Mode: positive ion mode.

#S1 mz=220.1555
110.0717 (6) "C5H8N3+ (loss of C6H10N2)"; 111.0919 (100) "C6H11N2+ (loss of C5H7N3)"; 112.0874 (4); 136.0869 (6) "C7H10N3+ (loss of C4H8N2)"; 149.0821 (4) "C7H9N4+ (loss of C4H9N)"; 175.0981 (10) "C9H11N4+ (loss of C2H7N)"; 177.1134 (5); 192.1251 (4); 202.1083 (5); 220.1560 (11) "C11H18N5+ (precursor)"
Annotation: Composition C11H18N5+; not identified further. It comes off at 12.0 min.

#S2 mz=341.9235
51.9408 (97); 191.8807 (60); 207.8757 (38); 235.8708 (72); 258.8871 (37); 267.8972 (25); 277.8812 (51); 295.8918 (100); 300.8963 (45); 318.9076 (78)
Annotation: Not annotated. It comes off at 12.2 min.

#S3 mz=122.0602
53.0394 (4) "C4H5+ (loss of C3H3NO)"; 61.0404 (6); 62.0373 (3); 62.0437 (4); 79.0548 (57) "C6H7+ (loss of HNCO)"; 94.0655 (5) "C6H8N+ (loss of CO)"; 95.0496 (5) "C6H7O+ (loss of HCN)"; 105.0338 (100) "C7H5O+ (loss of NH3)"; 105.0700 (3); 122.0602 (96) "C7H8NO+ (precursor)"
Annotation: Composition C7H8NO+; not identified further. Class: Benzene and substituted derivatives. It comes off at 12.3 min.

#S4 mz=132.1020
71.0497 (22) "C4H7O+ (loss of C2H7NO)"; 72.0450 (23) "C3H6NO+ (loss of C3H8O)"; 72.0814 (33) "C4H10N+ (loss of C2H4O2)"; 84.0812 (26) "C5H10N+ (loss of CH4O2)"; 86.0969 (100) "C5H12N+ (loss of CH2O2)"; 87.0445 (84) "C4H7O2+ (loss of C2H7N)"; 96.0812 (19) "C6H10N+ (loss of 2 H2O)"; 114.0554 (23); 114.0915 (42) "C6H12NO+ (loss of H2O)"; 132.1019 (87) "C6H14NO2+ (precursor)"
Annotation: Likely formula C6H13NO2 ([M+H]+, ion C6H14NO2+). Class: Carboxylic acids and derivatives. It comes off at 12.5 min.

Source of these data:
Mass spectrometer: Q Exactive Plus
Run details: material: carnitine standard; run type: standard; method: positive mode, Q Exactive Plus
Dataset: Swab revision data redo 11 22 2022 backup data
Tags: mass spectrometry, Carnitine, Cyclobenzaprine, Hydroxybupropion, Phenylacetyl L-glutamine
